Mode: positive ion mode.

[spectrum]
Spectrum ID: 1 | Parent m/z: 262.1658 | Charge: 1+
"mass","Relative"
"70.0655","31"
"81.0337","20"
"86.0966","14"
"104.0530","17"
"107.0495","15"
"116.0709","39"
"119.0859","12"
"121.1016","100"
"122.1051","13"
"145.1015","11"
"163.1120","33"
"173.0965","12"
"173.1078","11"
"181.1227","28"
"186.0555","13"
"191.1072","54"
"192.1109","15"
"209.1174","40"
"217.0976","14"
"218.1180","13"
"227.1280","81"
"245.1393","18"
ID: The ion is C12H24NO5+. Confidence 0.95. Eluted at 163 s.
Peak assignments: 245.1393 C12H21O5+ loss of NH3; 227.1280 C12H19O4+ loss of H2O + NH3; 209.1174 C12H17O3+ loss of 2 H2O + NH3; 191.1072 C12H15O2+ loss of H9NO3; 181.1227 C11H17O2+ loss of CH7NO3; 173.0965 C12H13O+ loss of H11NO4; 163.1120 C11H15O+ loss of CH9NO4; 145.1015 C11H13+; 121.1016 C9H13+; 119.0859 C9H11+; 107.0495 C7H7O+; 81.0337 C5H5O+

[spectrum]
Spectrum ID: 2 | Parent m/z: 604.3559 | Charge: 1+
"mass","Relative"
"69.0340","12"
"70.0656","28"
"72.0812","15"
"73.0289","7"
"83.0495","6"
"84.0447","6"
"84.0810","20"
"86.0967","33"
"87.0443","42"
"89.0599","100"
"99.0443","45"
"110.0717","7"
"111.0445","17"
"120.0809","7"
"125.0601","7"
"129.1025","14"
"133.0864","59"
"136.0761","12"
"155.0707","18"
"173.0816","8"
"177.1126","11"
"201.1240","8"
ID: The ion is C26H54NO14+. Confidence 0.97. Eluted at 163 s.
Peak assignments: 177.1126 C8H17O4+; 173.0816 C8H13O4+; 155.0707 C8H11O3+; 133.0864 C6H13O3+; 125.0601 C7H9O2+; 111.0445 C6H7O2+; 99.0443 C5H7O2+; 89.0599 C4H9O2+; 87.0443 C4H7O2+; 83.0495 C5H7O+; 73.0289 C3H5O2+; 69.0340 C4H5O+

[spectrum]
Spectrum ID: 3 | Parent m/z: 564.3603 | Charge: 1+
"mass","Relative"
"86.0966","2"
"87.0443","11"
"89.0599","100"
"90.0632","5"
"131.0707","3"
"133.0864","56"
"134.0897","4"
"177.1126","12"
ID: [M+NH4]+ of dodecaethylene glycol (C24H50O13); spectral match. C(COCCOCCOCCOCCOCCOCCOCCOCCOCCO)OCCOCCO. Eluted at 164 s.
Peak assignments: 177.1126 C8H17O4+ from *CCOCCOCCOCCO; 133.0864 C6H13O3+ from *CCOCCOCCO; 131.0707 C6H11O3+; 89.0599 C4H9O2+ from *CCOCCO; 87.0443 C4H7O2+

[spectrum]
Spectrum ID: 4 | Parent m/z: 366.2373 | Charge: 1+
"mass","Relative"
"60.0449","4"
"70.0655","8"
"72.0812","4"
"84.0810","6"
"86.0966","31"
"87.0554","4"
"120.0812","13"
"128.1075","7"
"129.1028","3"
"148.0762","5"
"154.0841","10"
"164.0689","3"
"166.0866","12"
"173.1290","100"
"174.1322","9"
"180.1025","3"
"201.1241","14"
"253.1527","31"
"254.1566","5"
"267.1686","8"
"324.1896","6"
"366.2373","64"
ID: Ion C17H33N3NaO4+, likely [M+Na]+ of C17H33N3O4; structure open. Confidence 0.94. Eluted at 165 s.
Peak assignments: 366.2373 C17H33N3NaO4+ precursor; 324.1896 C14H27N3NaO4+ loss of C3H6; 267.1686 C12H24N2NaO3+ loss of C5H9NO; 253.1527 C11H22N2NaO3+; 201.1241 C9H17N2O3+; 173.1290 C8H17N2O2+; 166.0866 C9H12NO2+; 154.0841 C6H13NNaO2+; 148.0762 C9H10NO+; 128.1075 C7H14NO+; 120.0812 C8H10N+; 87.0554 C3H7N2O+; 86.0966 C5H12N+; 84.0810 C5H10N+; 72.0812 C4H10N+; 70.0655 C4H8N+; 60.0449 C2H6NO+

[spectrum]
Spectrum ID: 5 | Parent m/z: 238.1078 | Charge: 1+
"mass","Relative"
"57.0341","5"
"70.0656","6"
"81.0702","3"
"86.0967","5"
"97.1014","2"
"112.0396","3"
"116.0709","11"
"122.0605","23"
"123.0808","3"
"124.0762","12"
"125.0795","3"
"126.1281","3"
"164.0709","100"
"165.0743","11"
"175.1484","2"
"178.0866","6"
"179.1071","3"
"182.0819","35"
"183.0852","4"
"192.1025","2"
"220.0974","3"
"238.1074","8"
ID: Ion C12H16NO4+, likely [M+H]+ of C12H15NO4; structure open. Confidence 0.92. Eluted at 165 s.
Peak assignments: 238.1074 C12H16NO4+ precursor; 182.0819 C9H12NO3+ loss of C3H4O; 178.0866 C10H12NO2+ loss of C2H4O2; 164.0709 C9H10NO2+ loss of C3H6O2; 124.0762 C7H10NO+; 122.0605 C7H8NO+; 116.0709 C5H10NO2+; 86.0967 C5H12N+; 70.0656 C4H8N+; 57.0341 C3H5O+
Structure candidates for C12H15NO4 [M+H]+, most likely first: CCC(=O)Nc1cc(CCC(=O)O)ccc1O (in silico) 11%; something else 89%

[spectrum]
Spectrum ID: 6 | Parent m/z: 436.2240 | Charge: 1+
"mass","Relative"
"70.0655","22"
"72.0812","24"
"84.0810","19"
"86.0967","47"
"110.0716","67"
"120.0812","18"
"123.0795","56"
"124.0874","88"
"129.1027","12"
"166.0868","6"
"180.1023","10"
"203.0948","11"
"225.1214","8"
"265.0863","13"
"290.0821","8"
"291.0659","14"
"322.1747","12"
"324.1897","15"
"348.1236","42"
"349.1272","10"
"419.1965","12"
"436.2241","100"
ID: Best ion formula, uncertain: C25H30N3O4+. Confidence 0.51. Eluted at 167 s.
Peak assignments: 436.2241 C25H30N3O4+ precursor; 419.1965 C25H27N2O4+ loss of NH3; 348.1236 C21H18NO4+ loss of C4H12N2; 291.0659 C18H11O4+; 290.0821 C18H12NO3+; 265.0863 C17H13O3+; 203.0948 C12H13NO2+•; 180.1023 C10H14NO2+; 166.0868 C9H12NO2+; 129.1027 C6H13N2O+; 124.0874 C6H10N3+; 123.0795 C6H9N3+•; 120.0812 C8H10N+; 110.0716 C5H8N3+; 86.0967 C5H12N+; 84.0810 C5H10N+; 72.0812 C4H10N+; 70.0655 C4H8N+
Structure candidates for C25H29N3O4 [M+H]+, most likely first: Cadabicine, O=C1C=Cc2ccc(O)c(c2)Oc2ccc(cc2)C=CC(=O)NCCCNCCCCN1 24%; O=C1C=Cc2ccc(cc2)Oc2cc(ccc2O)C=CC(=O)NCCCNCCCCN1 (in silico) 5%; something else 71%

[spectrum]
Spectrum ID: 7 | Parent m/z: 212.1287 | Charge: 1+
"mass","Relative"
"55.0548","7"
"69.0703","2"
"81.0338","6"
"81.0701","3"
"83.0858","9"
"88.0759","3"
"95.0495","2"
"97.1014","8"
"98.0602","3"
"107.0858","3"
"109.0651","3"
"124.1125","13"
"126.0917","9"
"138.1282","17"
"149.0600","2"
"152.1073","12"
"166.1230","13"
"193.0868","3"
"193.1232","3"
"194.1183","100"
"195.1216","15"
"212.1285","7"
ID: The ion is C11H18NO3+. Confidence 1.00. Eluted at 167 s.
Peak assignments: 212.1285 C11H18NO3+ precursor; 194.1183 C11H16NO2+ loss of H2O; 166.1230 C10H16NO+ loss of CH2O2; 152.1073 C9H14NO+ loss of C2H4O2; 138.1282 C9H16N+ loss of C2H2O3; 126.0917 C7H12NO+ loss of C4H6O2; 124.1125 C8H14N+ loss of C3H4O3; 97.1014 C7H13+; 83.0858 C6H11+; 81.0338 C5H5O+; 55.0548 C4H7+

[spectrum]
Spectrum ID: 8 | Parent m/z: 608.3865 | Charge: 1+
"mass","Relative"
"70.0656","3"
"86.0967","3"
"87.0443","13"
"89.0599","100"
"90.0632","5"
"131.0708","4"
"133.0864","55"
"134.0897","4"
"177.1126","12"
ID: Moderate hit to HO-PEG13-OH, OCCOCCOCCOCCOCCOCCOCCOCCOCCOCCOCCOCCOCCO; C26H54O14 as [M+NH4]+. The formula is firmer than the structure. Eluted at 168 s.
Peak assignments: 177.1126 C8H17O4+; 133.0864 C6H13O3+; 89.0599 C4H9O2+; 87.0443 C4H7O2+

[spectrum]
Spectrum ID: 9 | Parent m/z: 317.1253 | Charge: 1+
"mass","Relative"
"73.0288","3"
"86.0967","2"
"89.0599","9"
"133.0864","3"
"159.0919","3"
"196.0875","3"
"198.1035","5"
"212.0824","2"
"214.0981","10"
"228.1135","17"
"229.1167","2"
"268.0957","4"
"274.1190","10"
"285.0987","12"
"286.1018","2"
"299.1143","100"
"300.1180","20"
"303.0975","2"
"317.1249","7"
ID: Ion C15H17N4O4+, likely [M+H]+ of C15H16N4O4; structure open. Confidence 0.94. Eluted at 169 s.
Peak assignments: 317.1249 C15H17N4O4+ precursor; 299.1143 C15H15N4O3+ loss of H2O; 285.0987 C14H13N4O3+ loss of CH4O; 274.1190 C14H16N3O3+ loss of HNCO; 228.1135 C13H14N3O+ loss of C2H3NO3; 214.0981 C12H12N3O+; 198.1035 C12H12N3+

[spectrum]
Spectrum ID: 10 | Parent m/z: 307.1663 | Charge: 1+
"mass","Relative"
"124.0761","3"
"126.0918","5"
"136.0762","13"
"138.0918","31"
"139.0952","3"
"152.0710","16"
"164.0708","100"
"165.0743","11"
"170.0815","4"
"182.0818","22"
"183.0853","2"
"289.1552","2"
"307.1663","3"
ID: The ion is C16H23N2O4+. Confidence 0.99. Eluted at 169 s.
Peak assignments: 307.1663 C16H23N2O4+ precursor; 182.0818 C9H12NO3+; 164.0708 C9H10NO2+; 152.0710 C8H10NO2+; 138.0918 C8H12NO+; 136.0762 C8H10NO+; 126.0918 C7H12NO+

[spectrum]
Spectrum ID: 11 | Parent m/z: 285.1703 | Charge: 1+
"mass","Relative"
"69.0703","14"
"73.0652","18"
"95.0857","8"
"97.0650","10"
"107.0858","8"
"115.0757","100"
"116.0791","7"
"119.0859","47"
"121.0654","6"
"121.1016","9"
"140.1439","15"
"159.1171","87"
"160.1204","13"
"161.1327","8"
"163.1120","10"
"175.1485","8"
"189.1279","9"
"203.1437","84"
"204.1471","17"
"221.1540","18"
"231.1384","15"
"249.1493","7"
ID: The ion is C15H25O5+. Confidence 0.99. Eluted at 169 s.
Peak assignments: 249.1493 C15H21O3+ loss of 2 H2O; 231.1384 C15H19O2+ loss of 3 H2O; 221.1540 C14H21O2+ loss of CH2O2 + H2O; 203.1437 C14H19O+ loss of CH6O4; 189.1279 C13H17O+ loss of C2H8O4; 175.1485 C13H19+; 163.1120 C11H15O+; 161.1327 C12H17+; 159.1171 C12H15+; 121.1016 C9H13+; 121.0654 C8H9O+; 119.0859 C9H11+; 115.0757 C6H11O2+; 107.0858 C8H11+; 97.0650 C6H9O+; 95.0857 C7H11+; 73.0652 C4H9O+; 69.0703 C5H9+

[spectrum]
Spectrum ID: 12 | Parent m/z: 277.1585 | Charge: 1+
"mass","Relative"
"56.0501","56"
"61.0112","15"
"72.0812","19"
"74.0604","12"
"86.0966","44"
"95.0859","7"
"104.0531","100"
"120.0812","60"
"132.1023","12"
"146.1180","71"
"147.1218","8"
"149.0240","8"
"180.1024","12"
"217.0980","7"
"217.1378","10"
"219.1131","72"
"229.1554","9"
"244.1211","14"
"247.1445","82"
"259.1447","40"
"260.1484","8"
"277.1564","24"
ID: Ion C12H25N2O3S+, likely [M+H]+ of C12H24N2O3S; structure open. Class: Carboxylic acids and derivatives. Confidence 0.97. Eluted at 170 s.
Peak assignments: 277.1564 C12H25N2O3S+ precursor; 229.1554 C11H21N2O3+ loss of CH4S; 217.1378 C10H21N2OS+ loss of C2H4O2; 180.1024 C10H14NO2+ loss of C2H11NOS; 146.1180 C7H16NO2+; 132.1023 C6H14NO2+; 120.0812 C8H10N+; 104.0531 C4H10NS+; 95.0859 C7H11+; 86.0966 C5H12N+; 74.0604 C3H8NO+; 72.0812 C4H10N+; 61.0112 C2H5S+; 56.0501 C3H6N+

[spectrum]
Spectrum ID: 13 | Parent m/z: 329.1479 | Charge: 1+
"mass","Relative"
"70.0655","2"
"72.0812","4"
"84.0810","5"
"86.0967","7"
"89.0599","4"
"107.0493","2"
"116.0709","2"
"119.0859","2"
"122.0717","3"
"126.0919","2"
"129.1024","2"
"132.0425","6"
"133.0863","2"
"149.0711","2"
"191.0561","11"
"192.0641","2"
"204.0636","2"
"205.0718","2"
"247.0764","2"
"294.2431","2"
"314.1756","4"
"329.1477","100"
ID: The ion is C16H22N2NaO4+. Another ion of the same compound would help confirm this. Confidence 0.97. Eluted at 170 s.
Peak assignments: 329.1477 C16H22N2NaO4+ precursor; 205.0718 C9H12NNaO3+•; 204.0636 C9H11NNaO3+; 192.0641 C8H11NNaO3+; 191.0561 C8H10NNaO3+•; 149.0711 C8H9N2O+; 132.0425 C6H7NNaO+; 129.1024 C6H13N2O+; 126.0919 C7H12NO+; 119.0859 C9H11+; 116.0709 C5H10NO2+; 107.0493 C7H7O+; 86.0967 C5H12N+; 84.0810 C5H10N+; 72.0812 C4H10N+; 70.0655 C4H8N+

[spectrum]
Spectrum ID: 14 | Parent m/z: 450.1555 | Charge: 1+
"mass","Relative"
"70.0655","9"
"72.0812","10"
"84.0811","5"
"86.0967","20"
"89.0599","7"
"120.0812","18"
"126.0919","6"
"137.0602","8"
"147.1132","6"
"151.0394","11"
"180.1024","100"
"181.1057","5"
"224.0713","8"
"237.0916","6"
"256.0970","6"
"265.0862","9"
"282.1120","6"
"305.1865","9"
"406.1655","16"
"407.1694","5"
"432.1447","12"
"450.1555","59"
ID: Best ion formula, uncertain: C25H24NO7+. Confidence 0.77. Eluted at 172 s.
Peak assignments: 450.1555 C25H24NO7+ precursor; 432.1447 C25H22NO6+ loss of H2O; 406.1655 C24H24NO5+ loss of CO2; 282.1120 C17H16NO3+; 265.0862 C17H13O3+; 256.0970 C15H14NO3+; 237.0916 C16H13O2+; 224.0713 C14H10NO2+; 180.1024 C10H14NO2+; 151.0394 C8H7O3+; 137.0602 C8H9O2+; 126.0919 C7H12NO+; 120.0812 C8H10N+; 86.0967 C5H12N+; 84.0811 C5H10N+; 72.0812 C4H10N+; 70.0655 C4H8N+

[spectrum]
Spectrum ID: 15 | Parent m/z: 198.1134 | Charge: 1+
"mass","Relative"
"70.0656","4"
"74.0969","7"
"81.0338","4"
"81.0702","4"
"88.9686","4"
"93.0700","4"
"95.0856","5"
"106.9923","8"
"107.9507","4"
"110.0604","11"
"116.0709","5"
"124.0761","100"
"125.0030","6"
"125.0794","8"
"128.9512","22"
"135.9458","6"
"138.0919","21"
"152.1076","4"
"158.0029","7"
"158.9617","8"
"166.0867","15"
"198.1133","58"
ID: The ion is C10H16NO3+. Possibly formed in the source. Confidence 0.92. Eluted at 172 s.
Peak assignments: 198.1133 C10H16NO3+ precursor; 166.0867 C9H12NO2+ loss of CH4O; 152.1076 C9H14NO+ loss of CH2O2; 138.0919 C8H12NO+ loss of C2H4O2; 124.0761 C7H10NO+ loss of C3H6O2; 116.0709 C5H10NO2+ loss of C5H6O; 110.0604 C6H8NO+ loss of C4H8O2; 95.0856 C7H11+; 93.0700 C7H9+; 81.0702 C6H9+; 74.0969 C4H12N+; 70.0656 C4H8N+

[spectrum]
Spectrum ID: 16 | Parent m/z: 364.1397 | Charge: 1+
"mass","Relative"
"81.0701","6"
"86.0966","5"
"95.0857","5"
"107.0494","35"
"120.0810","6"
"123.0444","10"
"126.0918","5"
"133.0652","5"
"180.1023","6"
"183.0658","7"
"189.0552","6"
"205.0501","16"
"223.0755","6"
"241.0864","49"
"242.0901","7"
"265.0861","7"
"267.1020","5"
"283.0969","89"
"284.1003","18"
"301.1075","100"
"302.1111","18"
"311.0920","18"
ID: Ion C18H22NO7+, likely [M+NH4]+ of C18H18O7; structure open. Confidence 0.98. Eluted at 173 s.
Peak assignments: 311.0920 C18H15O5+ loss of 2 H2O + NH3; 301.1075 C17H17O5+ loss of CH5NO2; 283.0969 C17H15O4+ loss of CH7NO3; 267.1020 C17H15O3+ loss of CH7NO4; 265.0861 C17H13O3+ loss of CH9NO4; 241.0864 C15H13O3+; 223.0755 C15H11O2+; 205.0501 C11H9O4+; 189.0552 C11H9O3+; 183.0658 C9H11O4+; 180.1023 C10H14NO2+; 133.0652 C9H9O+; 123.0444 C7H7O2+; 107.0494 C7H7O+; 95.0857 C7H11+; 81.0701 C6H9+

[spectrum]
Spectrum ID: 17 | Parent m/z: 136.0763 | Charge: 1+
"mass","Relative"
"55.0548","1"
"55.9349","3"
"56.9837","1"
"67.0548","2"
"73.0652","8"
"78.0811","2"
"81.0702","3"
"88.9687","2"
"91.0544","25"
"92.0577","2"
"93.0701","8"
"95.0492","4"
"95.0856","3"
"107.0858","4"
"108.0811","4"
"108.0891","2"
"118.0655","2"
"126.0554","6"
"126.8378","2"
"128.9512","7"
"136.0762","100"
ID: The ion is C8H10NO+. Confidence 1.00. Eluted at 175 s.
Peak assignments: 136.0762 C8H10NO+ precursor; 118.0655 C8H8N+ loss of H2O; 108.0811 C7H10N+ loss of CO; 95.0492 C6H7O+ loss of C2H3N; 93.0701 C7H9+ loss of HNCO; 91.0544 C7H7+ loss of CH3NO; 81.0702 C6H9+ loss of C2HNO; 67.0548 C5H7+ loss of C3H3NO; 55.0548 C4H7+ loss of C4H3NO

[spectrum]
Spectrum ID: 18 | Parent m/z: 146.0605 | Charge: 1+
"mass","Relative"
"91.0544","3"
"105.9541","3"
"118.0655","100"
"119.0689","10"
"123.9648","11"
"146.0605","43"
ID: The ion is C9H8NO+. Confidence 1.00. Eluted at 175 s.
Peak assignments: 146.0605 C9H8NO+ precursor; 118.0655 C8H8N+ loss of CO

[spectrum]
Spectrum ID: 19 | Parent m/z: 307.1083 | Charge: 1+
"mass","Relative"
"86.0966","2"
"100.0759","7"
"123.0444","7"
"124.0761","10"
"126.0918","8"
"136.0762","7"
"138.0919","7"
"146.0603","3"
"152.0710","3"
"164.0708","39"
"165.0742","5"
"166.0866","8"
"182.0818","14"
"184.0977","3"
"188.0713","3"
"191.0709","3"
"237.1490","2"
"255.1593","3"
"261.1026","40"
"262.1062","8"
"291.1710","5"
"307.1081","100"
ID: Best ion formula, uncertain: C18H15N2O3+. Confidence 0.59. Eluted at 176 s.
Peak assignments: 307.1081 C18H15N2O3+ precursor; 261.1026 C17H13N2O+ loss of CH2O2; 191.0709 C11H11O3+; 188.0713 C11H10NO2+; 164.0708 C9H10NO2+; 152.0710 C8H10NO2+; 146.0603 C9H8NO+; 136.0762 C8H10NO+; 123.0444 C7H7O2+

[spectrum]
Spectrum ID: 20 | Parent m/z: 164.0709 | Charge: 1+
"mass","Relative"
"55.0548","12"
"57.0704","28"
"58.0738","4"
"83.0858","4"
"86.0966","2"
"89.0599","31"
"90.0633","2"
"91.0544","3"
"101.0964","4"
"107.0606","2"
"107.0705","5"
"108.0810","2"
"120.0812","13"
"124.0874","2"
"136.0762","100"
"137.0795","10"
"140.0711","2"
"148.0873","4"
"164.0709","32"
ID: The ion is C9H10NO2+. Confidence 0.95. Eluted at 176 s.
Peak assignments: 164.0709 C9H10NO2+ precursor; 136.0762 C8H10NO+ loss of CO; 120.0812 C8H10N+ loss of CO2; 55.0548 C4H7+

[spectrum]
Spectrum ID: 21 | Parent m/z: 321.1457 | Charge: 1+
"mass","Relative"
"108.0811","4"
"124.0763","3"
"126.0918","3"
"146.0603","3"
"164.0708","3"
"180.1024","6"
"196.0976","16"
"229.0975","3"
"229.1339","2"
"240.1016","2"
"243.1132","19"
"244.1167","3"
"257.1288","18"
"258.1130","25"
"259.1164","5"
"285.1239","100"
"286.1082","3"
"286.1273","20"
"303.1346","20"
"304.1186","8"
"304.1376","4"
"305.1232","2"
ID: Ion C16H21N2O5+, likely [M+H]+ of C16H20N2O5; structure open. Confidence 0.88. Eluted at 178 s.
Peak assignments: 304.1186 C16H18NO5+ loss of NH3; 303.1346 C16H19N2O4+ loss of H2O; 285.1239 C16H17N2O3+ loss of 2 H2O; 258.1130 C15H16NO3+ loss of CH5NO2; 257.1288 C15H17N2O2+ loss of CH2O2 + H2O; 243.1132 C14H15N2O2+ loss of C2H6O3; 196.0976 C10H14NO3+; 180.1024 C10H14NO2+

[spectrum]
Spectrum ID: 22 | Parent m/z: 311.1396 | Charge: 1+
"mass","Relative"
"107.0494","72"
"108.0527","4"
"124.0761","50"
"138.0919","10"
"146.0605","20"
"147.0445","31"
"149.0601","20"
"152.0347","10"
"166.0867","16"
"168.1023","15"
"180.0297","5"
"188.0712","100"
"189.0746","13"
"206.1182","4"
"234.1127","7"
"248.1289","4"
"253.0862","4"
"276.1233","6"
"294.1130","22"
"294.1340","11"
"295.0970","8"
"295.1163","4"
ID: Ion C18H19N2O3+, likely [M+H]+ of C18H18N2O3; structure open. Confidence 0.89. Eluted at 179 s.
Peak assignments: 294.1130 C18H16NO3+ loss of NH3; 253.0862 C16H13O3+ loss of C2H6N2; 234.1127 C13H16NO3+ loss of C5H3N; 206.1182 C12H16NO2+; 188.0712 C11H10NO2+; 168.1023 C9H14NO2+; 166.0867 C9H12NO2+; 152.0347 C7H6NO3+; 149.0601 C9H9O2+; 147.0445 C9H7O2+; 146.0605 C9H8NO+; 138.0919 C8H12NO+; 124.0761 C7H10NO+; 107.0494 C7H7O+
Structure candidates for C18H18N2O3 [M+H]+, most likely first: O=C(O)C(Cc1c[nH]c2ccccc12)NCc1ccc(O)cc1 10%; O=C(O)C(Cc1c[nH]c2ccccc12)NCc1ccccc1O 3%; something else 87%

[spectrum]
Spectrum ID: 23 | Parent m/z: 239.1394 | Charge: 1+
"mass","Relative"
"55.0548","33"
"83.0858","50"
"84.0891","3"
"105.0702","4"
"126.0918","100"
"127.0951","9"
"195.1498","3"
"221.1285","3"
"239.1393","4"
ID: The ion is C12H19N2O3+. Confidence 0.99. Eluted at 179 s.
Peak assignments: 239.1393 C12H19N2O3+ precursor; 126.0918 C7H12NO+; 83.0858 C6H11+; 55.0548 C4H7+

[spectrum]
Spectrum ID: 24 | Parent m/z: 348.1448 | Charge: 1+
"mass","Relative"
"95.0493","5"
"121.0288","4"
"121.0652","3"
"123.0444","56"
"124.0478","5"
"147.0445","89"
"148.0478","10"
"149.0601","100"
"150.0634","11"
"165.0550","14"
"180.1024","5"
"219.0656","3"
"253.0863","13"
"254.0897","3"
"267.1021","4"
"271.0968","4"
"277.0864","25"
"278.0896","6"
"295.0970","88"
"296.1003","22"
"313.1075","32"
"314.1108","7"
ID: Ion C18H22NO6+, likely [M+NH4]+ of C18H18O6; structure open. Confidence 0.99. Eluted at 180 s.
Peak assignments: 313.1075 C18H17O5+ loss of H2O + NH3; 295.0970 C18H15O4+ loss of 2 H2O + NH3; 277.0864 C18H13O3+ loss of H9NO3; 271.0968 C16H15O4+ loss of C2H7NO2; 267.1021 C17H15O3+ loss of CH7NO3; 253.0863 C16H13O3+ loss of C2H9NO3; 180.1024 C10H14NO2+; 165.0550 C9H9O3+; 149.0601 C9H9O2+; 147.0445 C9H7O2+; 123.0444 C7H7O2+; 121.0288 C7H5O2+; 95.0493 C6H7O+
Structure candidates for C18H18O6 [M+NH4]+, most likely first: O=C(O)CC(c1cccc(O)c1)C(CC(=O)O)c1cccc(O)c1 (in silico) 12%; O=C(O)CCc1ccc(Oc2cc(CCC(=O)O)ccc2O)cc1 4%; something else 84%

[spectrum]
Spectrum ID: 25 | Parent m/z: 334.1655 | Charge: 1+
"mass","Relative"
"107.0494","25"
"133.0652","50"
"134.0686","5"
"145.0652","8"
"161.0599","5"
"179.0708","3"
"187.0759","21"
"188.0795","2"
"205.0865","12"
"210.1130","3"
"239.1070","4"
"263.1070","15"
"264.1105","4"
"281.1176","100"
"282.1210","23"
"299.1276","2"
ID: Ion C18H24NO5+, likely [M+NH4]+ of C18H20O5; structure open. Confidence 0.97. Eluted at 184 s.
Peak assignments: 281.1176 C18H17O3+ loss of 2 H2O + NH3; 263.1070 C18H15O2+ loss of H9NO3; 239.1070 C16H15O2+ loss of C2H9NO3; 205.0865 C12H13O3+; 187.0759 C12H11O2+; 161.0599 C10H9O2+; 145.0652 C10H9O+; 133.0652 C9H9O+; 107.0494 C7H7O+

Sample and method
Source: Homo sapiens
MS platform: Q Exactive
Run details: treatment: omnivore diet; extract: methanol-water (1:1); material form: aqueous; method: Q Exactive, C18 reverse phase, positive mode; material: feces
Project: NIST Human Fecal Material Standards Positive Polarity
